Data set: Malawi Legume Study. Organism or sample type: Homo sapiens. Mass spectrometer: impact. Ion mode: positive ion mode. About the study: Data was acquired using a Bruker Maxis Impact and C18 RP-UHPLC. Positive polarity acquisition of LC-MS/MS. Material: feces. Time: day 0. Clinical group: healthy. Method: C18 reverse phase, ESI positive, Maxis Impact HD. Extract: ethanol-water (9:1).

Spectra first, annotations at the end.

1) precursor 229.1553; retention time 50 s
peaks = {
    229.154: (729, "C11H21N2O3+ (precursor)"),
    219.014: 76,
    215.019: 43,
    205.020: 59,
    204.998: 45,
    204.005: 45,
    193.125: 59,
    189.046: 55,
    183.147: 47,
    181.952: 129,
    178.964: 53,
    168.076: 47,
    151.116: 73,
    149.063: 84,
    141.958: 57,
    130.046: 41,
    127.035: 53,
    121.065: (459, "C8H9O+ loss of C3H12N2O2"),
    117.073: 75,
    116.070: (1000, "C5H10NO2+ loss of C6H11NO"),
    110.071: 45,
    109.076: (49, "C6H9N2+ loss of C5H12O3"),
    106.045: 41,
    105.047: 73,
    105.032: 43,
    86.096: (569, "C5H12N+ loss of C6H9NO3"),
    86.037: 69,
    85.102: (63, "C6H13+ loss of C5H8N2O3")
}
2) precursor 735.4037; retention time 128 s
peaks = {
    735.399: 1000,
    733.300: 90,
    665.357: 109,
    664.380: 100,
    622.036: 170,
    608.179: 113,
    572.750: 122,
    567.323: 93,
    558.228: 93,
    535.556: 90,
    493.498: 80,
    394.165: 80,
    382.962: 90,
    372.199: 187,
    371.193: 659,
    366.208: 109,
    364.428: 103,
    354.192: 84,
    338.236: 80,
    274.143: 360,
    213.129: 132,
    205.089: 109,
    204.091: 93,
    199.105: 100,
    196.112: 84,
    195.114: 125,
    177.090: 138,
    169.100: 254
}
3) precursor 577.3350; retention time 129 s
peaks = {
    577.335: 1000,
    575.779: 23,
    541.149: 26,
    506.295: (82, "C25H40N5O6+ loss of C3H5NO"),
    496.022: 35,
    493.211: 33,
    462.292: (33, "C20H40N5O7+ loss of C8H5N"),
    409.250: (61, "C25H33N2O3+ loss of C3H12N4O4"),
    404.977: 24,
    366.221: 66,
    366.198: (40, "C13H28N5O7+"),
    365.220: 417,
    348.222: 23,
    338.233: 38,
    337.229: (59, "C22H29N2O+"),
    295.018: 24,
    294.184: (120, "C20H24NO+"),
    267.153: 55,
    266.189: (50, "C19H24N+"),
    266.148: 264,
    248.139: (34, "C13H18N3O2+"),
    214.127: 129,
    213.124: (754, "C10H17N2O3+"),
    213.067: 26,
    195.117: (47, "C15H15+"),
    169.098: (305, "C8H13N2O2+"),
    141.103: (81, "C7H13N2O+"),
    116.073: 26
}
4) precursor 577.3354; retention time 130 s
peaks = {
    577.336: (1000, "C28H45N6O7+ (precursor)"),
    575.279: 22,
    506.295: (63, "C25H40N5O6+ loss of C3H5NO"),
    417.092: 16,
    409.236: 18,
    366.226: 68,
    365.218: (309, "C18H29N4O4+"),
    364.436: 16,
    338.229: 26,
    337.227: (72, "C22H29N2O+"),
    294.181: 29,
    268.167: 29,
    267.152: 27,
    266.152: 221,
    214.128: 147,
    213.125: (792, "C10H17N2O3+"),
    213.094: 30,
    203.076: 19,
    197.128: 21,
    195.109: (40, "C5H15N4O4+"),
    169.098: (325, "C8H13N2O2+"),
    142.109: 18,
    141.103: (128, "C7H13N2O+"),
    116.071: 26
}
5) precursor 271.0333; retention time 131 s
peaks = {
    271.033: (344, "C9H11N4O2S2+ (precursor)"),
    240.780: 23,
    230.147: 23,
    221.102: 21,
    192.886: 21,
    174.946: 21,
    159.100: 21,
    158.006: 34,
    157.015: 90,
    156.013: 1000,
    121.066: 21,
    116.029: 47,
    108.045: (153, "C6H6NO+ loss of C3H5N3OS2"),
    92.049: (54, "C6H6N+ loss of C3H5N3O2S2")
}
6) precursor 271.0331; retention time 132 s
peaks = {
    271.033: (572, "C9H11N4O2S2+ (precursor)"),
    158.009: (30, "C6H8NS2+ loss of C3H3N3O2"),
    157.013: 51,
    156.012: (1000, "C6H6NO2S+ loss of C3H5N3S"),
    116.027: (27, "C3H6N3S+ loss of C6H5NO2S"),
    108.045: (178, "C6H6NO+ loss of C3H5N3OS2"),
    92.049: (136, "C6H6N+ loss of C3H5N3O2S2")
}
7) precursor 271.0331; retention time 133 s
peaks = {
    271.033: (497, "C9H11N4O2S2+ (precursor)"),
    158.009: (21, "C6H8NS2+ loss of C3H3N3O2"),
    157.016: 87,
    156.012: (1000, "C6H6NO2S+ loss of C3H5N3S"),
    116.027: (43, "C3H6N3S+ loss of C6H5NO2S"),
    108.045: (140, "C6H6NO+ loss of C3H5N3OS2"),
    92.050: (125, "C6H6N+ loss of C3H5N3O2S2")
}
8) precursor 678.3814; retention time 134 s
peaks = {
    678.381: (971, "C32H52N7O9+ (precursor)"),
    656.631: 41,
    608.345: 42,
    607.343: (95, "C29H47N6O8+ loss of C3H5NO"),
    598.993: 41,
    560.589: 45,
    485.189: 41,
    479.804: 39,
    442.233: 41,
    381.315: (55, "C27H41O+"),
    366.225: 43,
    365.220: 97,
    355.106: 50,
    337.221: 74,
    336.106: 39,
    316.168: 57,
    315.178: 191,
    314.173: 1000,
    295.218: (43, "C20H27N2+"),
    294.183: 95,
    267.155: 39,
    266.147: 195,
    217.118: 339,
    195.118: (84, "C15H15+"),
    170.101: 58,
    169.100: (158, "C13H13+"),
    138.054: 39,
    121.025: 39
}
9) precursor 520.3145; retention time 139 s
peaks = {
    520.314: (1000, "C26H42N5O6+ (precursor)"),
    486.205: 35,
    445.132: 36,
    408.238: 91,
    407.227: (196, "C20H31N4O5+ loss of C6H11NO"),
    352.007: 37,
    339.834: 33,
    312.186: (45, "C10H26N5O6+"),
    311.187: 75,
    310.175: (541, "C15H24N3O4+"),
    308.196: (66, "C16H26N3O3+"),
    303.942: 30,
    288.095: (31, "C9H14N5O6+"),
    251.126: 31,
    214.149: 28,
    214.131: 28,
    213.125: (181, "C10H17N2O3+"),
    211.145: (128, "C11H19N2O2+"),
    195.151: 27,
    195.111: 78,
    184.155: (26, "C8H18N5+"),
    183.152: 36,
    182.856: 29,
    177.018: (27, "C9H5O4+"),
    167.151: 25,
    162.054: (26, "C9H8NO2+"),
    126.054: 60,
    116.072: (43, "C5H10NO2+")
}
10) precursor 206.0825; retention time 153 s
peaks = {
    206.081: (838, "C11H12NO3+ (precursor)"),
    204.047: 77,
    200.006: 60,
    189.078: 60,
    188.071: (944, "C11H10NO2+ loss of H2O"),
    186.838: 67,
    181.013: 43,
    179.002: 60,
    170.065: 63,
    161.079: 164,
    160.076: (754, "C10H10NO+ loss of CH2O2"),
    148.087: 46,
    146.062: 424,
    144.083: 171,
    144.001: 43,
    142.066: (96, "C10H8N+ loss of CH2O2 + H2O"),
    131.071: 72,
    131.046: 67,
    130.066: (1000, "C9H8N+ indolylmethyl (quinolinium)"),
    119.067: 142,
    118.065: (393, "C8H8N+ loss of C3H4O3"),
    81.073: 55
}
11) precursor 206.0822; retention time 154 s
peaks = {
    206.082: (1000, "C11H12NO3+ (precursor)"),
    188.072: (417, "C11H10NO2+ loss of H2O"),
    188.042: 21,
    187.880: 23,
    173.103: 14,
    171.065: 24,
    170.062: 123,
    163.964: 15,
    161.077: 61,
    160.076: (373, "C10H10NO+ loss of CH2O2"),
    147.038: 18,
    146.063: 121,
    146.023: 14,
    144.081: (46, "C10H10N+ loss of CH2O3"),
    143.075: 22,
    142.067: 32,
    138.030: 17,
    133.064: 16,
    132.080: (62, "C9H10N+ loss of C2H2O3"),
    131.069: 42,
    130.994: 15,
    130.065: (290, "C9H8N+ indolylmethyl (quinolinium)"),
    119.067: 17,
    118.065: (164, "C8H8N+ loss of C3H4O3"),
    117.059: 24,
    115.054: (15, "C9H7+ loss of C2H5NO3"),
    105.033: 23,
    96.081: 18
}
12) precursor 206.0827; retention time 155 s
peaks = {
    206.082: (1000, "C11H12NO3+ (precursor)"),
    202.002: 20,
    201.940: 15,
    189.073: 51,
    188.072: (447, "C11H10NO2+ loss of H2O"),
    188.028: 20,
    187.114: 27,
    181.118: 32,
    173.055: 29,
    170.062: 149,
    165.113: 27,
    161.077: 16,
    160.074: (377, "C10H10NO+ loss of CH2O2"),
    146.063: 160,
    144.082: 58,
    143.072: 41,
    142.066: (63, "C10H8N+ loss of CH2O2 + H2O"),
    135.946: 20,
    132.084: 15,
    131.069: 59,
    130.066: (454, "C9H8N+ indolylmethyl (quinolinium)"),
    120.996: 22,
    118.067: 183,
    117.058: 74,
    105.034: 20,
    98.067: 18,
    95.085: 24
}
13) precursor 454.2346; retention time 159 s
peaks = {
    454.236: (1000, "C25H32N3O5+ (precursor)"),
    439.235: 47,
    399.013: 38,
    378.290: 46,
    363.965: 53,
    315.047: 42,
    309.201: 66,
    309.157: 41,
    308.199: 124,
    307.067: 42,
    300.081: 38,
    292.204: 381,
    291.169: (38, "C16H23N2O3+ loss of C9H9NO2"),
    290.191: (114, "C21H24N+ loss of C4H8N2O5"),
    290.106: 46,
    275.172: 74,
    223.972: 42,
    220.098: (89, "C12H14NO3+"),
    205.105: 59,
    204.103: (143, "C12H14NO2+"),
    203.104: (71, "C8H15N2O4+"),
    164.040: 37,
    163.040: 41,
    148.045: 50,
    147.047: 297,
    140.072: 106,
    135.044: (37, "C8H7O2+"),
    119.047: 53
}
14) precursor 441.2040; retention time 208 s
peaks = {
    441.204: (390, "C24H29N2O6+ (precursor)"),
    379.951: 21,
    291.136: (55, "C15H19N2O4+ loss of C9H10O2"),
    266.160: 72,
    265.156: (492, "C14H21N2O3+ loss of C10H8O3"),
    248.133: 44,
    178.060: 169,
    177.056: 1000,
    149.060: (67, "C9H9O2+"),
    146.034: 39,
    145.029: (194, "C9H5O2+"),
    89.108: 23
}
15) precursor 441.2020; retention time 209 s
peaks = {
    441.204: (339, "C24H29N2O6+ (precursor)"),
    392.799: 21,
    387.258: 20,
    378.419: 32,
    331.935: 28,
    323.105: 25,
    292.964: 23,
    291.131: 104,
    287.045: 23,
    274.795: 21,
    266.156: 43,
    265.155: (494, "C14H21N2O3+ loss of C10H8O3"),
    265.118: 30,
    248.130: 55,
    231.174: 23,
    197.014: 23,
    179.061: 33,
    178.058: 162,
    177.056: 1000,
    173.048: 38,
    160.009: 28,
    150.098: 22,
    145.029: (156, "C9H5O2+"),
    132.106: 24,
    117.034: (43, "C8H5O+")
}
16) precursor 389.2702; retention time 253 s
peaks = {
    389.268: (612, "C24H37O4+ (precursor)"),
    372.261: 126,
    371.259: (609, "C24H35O3+ loss of H2O"),
    354.253: 295,
    353.249: (1000, "C24H33O2+ loss of 2 H2O"),
    336.244: 95,
    335.239: (369, "C24H31O+ loss of 3 H2O"),
    317.226: (87, "C24H29+ loss of H8O4"),
    311.195: 48,
    272.169: 43,
    271.171: (106, "C18H23O2+ loss of C6H14O2"),
    253.163: 45,
    245.154: (153, "C16H21O2+ loss of C8H16O2"),
    243.177: 46,
    235.149: 53,
    229.158: (42, "C16H21O+ loss of C8H16O3"),
    227.145: 66,
    225.165: (50, "C17H21+ loss of C7H16O4"),
    223.150: 62,
    217.160: (50, "C15H21O+ loss of C9H16O3"),
    215.143: (46, "C15H19O+ loss of C9H18O3"),
    211.152: 68,
    209.131: (44, "C16H17+ loss of C8H20O4"),
    193.124: 64,
    171.118: (56, "C13H15+"),
    159.120: 46,
    145.101: (41, "C11H13+"),
    133.101: (55, "C10H13+")
}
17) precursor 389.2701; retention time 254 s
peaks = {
    389.270: (691, "C24H37O4+ (precursor)"),
    372.263: 130,
    371.260: (548, "C24H35O3+ loss of H2O"),
    354.253: 207,
    353.249: (1000, "C24H33O2+ loss of 2 H2O"),
    336.244: 82,
    335.238: (361, "C24H31O+ loss of 3 H2O"),
    317.228: (64, "C24H29+ loss of H8O4"),
    311.204: 39,
    297.189: 34,
    279.173: 34,
    271.169: (117, "C18H23O2+ loss of C6H14O2"),
    253.159: 40,
    245.154: (160, "C16H21O2+ loss of C8H16O2"),
    243.139: 36,
    229.161: 30,
    227.146: 35,
    225.164: (43, "C17H21+ loss of C7H16O4"),
    223.151: 31,
    211.150: 46,
    199.150: 39,
    197.133: 38,
    195.139: 35,
    193.123: (57, "C12H17O2+ loss of C12H20O2"),
    171.118: (44, "C13H15+"),
    169.101: (45, "C13H13+"),
    159.118: (42, "C12H15+"),
    143.087: 35
}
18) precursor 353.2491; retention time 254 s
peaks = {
    353.248: (1000, "C24H33O2+ (precursor)"),
    336.241: 68,
    335.236: (231, "C24H31O+ loss of H2O"),
    317.228: (101, "C24H29+ loss of 2 H2O"),
    297.189: 101,
    285.186: (54, "C19H25O2+ loss of C5H8"),
    272.173: 80,
    271.169: (360, "C18H23O2+ loss of C6H10"),
    261.172: 62,
    253.159: (155, "C18H21O+ loss of C6H12O"),
    246.158: 66,
    245.157: 238,
    237.160: 52,
    235.147: (64, "C18H19+ loss of C6H14O2"),
    227.142: (116, "C16H19O+ loss of C8H14O"),
    225.165: (123, "C17H21+ loss of C7H12O2"),
    210.138: 60,
    209.134: (119, "C16H17+ loss of C8H16O2"),
    196.124: 72,
    195.119: 63,
    185.131: (106, "C14H17+ loss of C10H16O2"),
    183.120: 103,
    171.118: (71, "C13H15+ loss of C11H18O2"),
    169.101: (192, "C13H13+ loss of C11H20O2"),
    157.103: (88, "C12H13+ loss of C12H20O2"),
    145.104: 120,
    143.087: 105,
    121.102: (72, "C9H13+")
}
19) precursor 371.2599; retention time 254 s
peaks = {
    371.259: (918, "C24H35O3+ (precursor)"),
    354.247: 147,
    353.249: (1000, "C24H33O2+ loss of H2O"),
    353.170: 59,
    349.003: 74,
    336.245: 183,
    335.237: (398, "C24H31O+ loss of 2 H2O"),
    317.227: (113, "C24H29+ loss of 3 H2O"),
    307.249: 52,
    299.201: (64, "C20H27O2+ loss of C4H8O"),
    294.203: 57,
    293.240: 82,
    259.173: 55,
    241.165: 55,
    237.167: 60,
    231.173: (53, "C16H23O+ loss of C8H12O2"),
    215.178: (50, "C16H23+ loss of C8H12O3"),
    212.153: 58,
    211.148: (96, "C16H19+ loss of C8H16O3"),
    197.132: (96, "C15H17+ loss of C9H18O3"),
    193.125: 79,
    181.101: (127, "C14H13+ loss of C10H22O3"),
    170.101: 49,
    159.116: (112, "C12H15+"),
    151.114: 49,
    121.066: (87, "C8H9O+"),
    119.086: (113, "C9H11+"),
    105.070: (69, "C8H9+")
}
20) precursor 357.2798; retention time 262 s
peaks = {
    357.281: (1000, "C24H37O2+ (precursor)"),
    349.988: 33,
    339.268: (41, "C24H35O+ loss of H2O"),
    321.254: 31,
    275.203: 109,
    257.225: (57, "C19H29+ loss of C5H8O2"),
    247.169: (120, "C16H23O2+ loss of C8H14"),
    243.211: (68, "C18H27+ loss of C6H10O2"),
    235.167: 31,
    229.194: (53, "C17H25+ loss of C7H12O2"),
    221.154: (53, "C14H21O2+ loss of C10H16"),
    215.179: (62, "C16H23+ loss of C8H14O2"),
    202.168: 31,
    201.162: 101,
    195.139: (87, "C12H19O2+ loss of C12H18"),
    185.150: 31,
    175.150: 65,
    161.134: 85,
    160.125: 36,
    147.118: (87, "C11H15+"),
    145.101: (52, "C11H13+"),
    135.119: 86,
    133.101: (57, "C10H13+"),
    123.071: 30,
    121.102: (45, "C9H13+"),
    119.086: (40, "C9H11+"),
    105.070: (32, "C8H9+"),
    95.085: (42, "C7H11+")
}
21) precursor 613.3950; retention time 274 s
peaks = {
    595.381: (79, "C33H55O9+ loss of H2O"),
    577.386: 125,
    520.951: 96,
    419.356: 475,
    402.341: 136,
    401.343: (469, "C27H45O2+"),
    384.339: 308,
    384.307: 79,
    383.333: (1000, "C27H43O+"),
    372.931: 75,
    365.317: 180,
    364.651: 73,
    337.135: 71,
    287.238: (136, "C20H31O+"),
    283.243: (149, "C21H31+"),
    255.213: (190, "C19H27+"),
    241.198: 103,
    233.191: (98, "C16H25O+"),
    227.181: (94, "C17H23+"),
    199.155: 88,
    193.160: (77, "C13H21O+"),
    187.149: (111, "C14H19+"),
    173.136: 94,
    163.150: 82,
    162.138: 69,
    161.139: 75,
    119.086: (96, "C9H11+"),
    115.077: 100
}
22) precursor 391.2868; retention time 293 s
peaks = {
    391.282: (97, "C24H39O4+ (precursor)"),
    374.280: 86,
    373.274: (492, "C24H37O3+ loss of H2O"),
    357.268: 37,
    356.268: 340,
    355.265: (1000, "C24H35O2+ loss of 2 H2O"),
    355.197: 58,
    338.255: 70,
    337.254: (318, "C24H33O+ loss of 3 H2O"),
    319.239: 37,
    309.261: 60,
    309.221: 41,
    277.187: 60,
    259.174: 38,
    245.154: 44,
    231.178: 57,
    227.179: (41, "C17H23+ loss of C7H16O4"),
    223.150: 53,
    221.157: 46,
    203.144: 60,
    199.148: (52, "C15H19+ loss of C9H20O4"),
    195.143: 36,
    191.143: (77, "C13H19O+"),
    177.126: 47,
    173.128: 44,
    159.121: 65,
    147.118: 57,
    93.070: 53
}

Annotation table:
1 (229.1553): Likely formula C11H20N2O3 ([M+H]+, ion C11H21N2O3+).
2 (735.4037): Unassigned.
3 (577.3350): Likely formula C28H44N6O7 ([M+H]+, ion C28H45N6O7+).
Ranked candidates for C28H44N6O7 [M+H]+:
- CC(N)C(=O)N1CCCC1C(=O)N1CCCC1C(=O)NC(C(=O)N1CCCC1C(=O)N1CCCC1C(=O)O)C(C)C (in silico) 0.19
- something else 0.81
4 (577.3354): Likely formula C28H44N6O7 ([M+H]+, ion C28H45N6O7+).
Ranked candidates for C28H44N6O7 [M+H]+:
- CC(N)C(=O)N1CCCC1C(=O)N1CCCC1C(=O)NC(C(=O)N1CCCC1C(=O)N1CCCC1C(=O)O)C(C)C (in silico) 0.19
- something else 0.81
5 (271.0333): [M+H]+ of sulfamethizole (C9H10N4O2S2); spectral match. Cc1nnc(NS(=O)(=O)c2ccc(N)cc2)s1
6 (271.0331): sulfamethizole, C9H10N4O2S2, [M+H]+, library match (level 2). SMILES Cc1nnc(NS(=O)(=O)c2ccc(N)cc2)s1
7 (271.0331): Neutral formula C9H10N4O2S2 ([M+H]+); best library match sulfamethizole, SMILES Cc1nnc(NS(=O)(=O)c2ccc(N)cc2)s1.
8 (678.3814): Likely formula C32H51N7O9 ([M+H]+, ion C32H52N7O9+).
Ranked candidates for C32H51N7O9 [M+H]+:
- CC(N)C(=O)N1CCCC1C(=O)N1CCCC1C(=O)NC(C(=O)N1CCCC1C(=O)N1CCCC1C(=O)NC(C(=O)O)C(C)O)C(C)C (in silico) 0.20
- something else 0.80
9 (520.3145): Likely formula C26H41N5O6 ([M+H]+, ion C26H42N5O6+).
Ranked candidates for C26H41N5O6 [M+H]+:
- CCC(C)C(N)C(=O)N1CCCC1C(=O)N1CCCC1C(=O)N1CCCC1C(=O)N1CCCC1C(=O)O (in silico) 0.12
- CC(C)CC(N)C(=O)N1CCCC1C(=O)N1CCCC1C(=O)N1CCCC1C(=O)N1CCCC1C(=O)O (in silico) 0.08
- something else 0.80
10 (206.0825): C11H11NO3, seen as [M+H]+. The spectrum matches Indolelactic acid, O=C(O)C(O)Cc1c[nH]c2ccccc12 (MSI level 2).
11 (206.0822): Level 2: Indolelactic acid | C11H11NO3 | [M+H]+ | O=C(O)C(O)Cc1c[nH]c2ccccc12
12 (206.0827): C11H11NO3, seen as [M+H]+. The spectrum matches Indolelactic acid, O=C(O)C(O)Cc1c[nH]c2ccccc12 (MSI level 2).
13 (454.2346): Likely formula C25H31N3O5 ([M+H]+, ion C25H32N3O5+).
Ranked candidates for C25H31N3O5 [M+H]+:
- O=C(C=Cc1ccc(O)cc1)NCCCCNCCCNC(=O)C=Cc1ccc(O)c(O)c1 (in silico) 0.04
- O=C(C=Cc1ccc(O)c(O)c1)NCCCCNCCCNC(=O)C=Cc1cccc(O)c1 (in silico) 0.03
- Coumaroyl,Caffeoyl-spermidine, O=C(C=Cc1ccc(O)c(O)c1)NCCCCNCCCNC(=O)C=Cc1ccc(O)cc1 (in silico) 0.03
- something else 0.90
14 (441.2040): [M+H]+ of C24H28N2O6. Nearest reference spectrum Diferuloyl putrescine, COc1cc(C=CC(=O)NCCCCNC(=O)C=Cc2ccc(O)c(OC)c2)ccc1O; the fit is partial, so an isomer is as likely.
15 (441.2020): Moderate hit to Diferuloyl putrescine, Oc1ccc(C=CC(=O)NCCCCNC(=O)C=Cc2ccc(O)c(OC)c2)cc1OC; C24H28N2O6 as [M+H]+. The formula is firmer than the structure.
16 (389.2702): Composition C24H37O4+; not identified further. May be an in-source fragment.
17 (389.2701): Composition C24H37O4+; not identified further. Class: Steroids and steroid derivatives. May be an in-source fragment.
18 (353.2491): Composition C24H33O2+; not identified further. May be an in-source fragment.
19 (371.2599): Tentative composition C24H35O3+. May be an in-source fragment.
20 (357.2798): Composition C24H37O2+; not identified further. Class: Steroids and steroid derivatives.
21 (613.3950): Likely formula C33H56O10 ([M+H]+, ion C33H57O10+).
Ranked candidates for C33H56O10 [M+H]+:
- cholestane-3,7,12,25-tetrol-3-glucuronide, CC(CCCC(C)(C)O)C1CCC2C3C(O)CC4CC(OC5OC(C(=O)O)C(O)C(O)C5O)CCC4(C)C3CC(O)C12C 0.18
- something else 0.82
22 (391.2868): [M+H]+ of C24H38O4. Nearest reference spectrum 3a,7k-chenodeoxy-cholic-acid, CC(CCC(=O)O)C1CCC2C3C(=O)CC4CC(O)CCC4(C)C3CCC12C; the fit is partial, so an isomer is as likely.
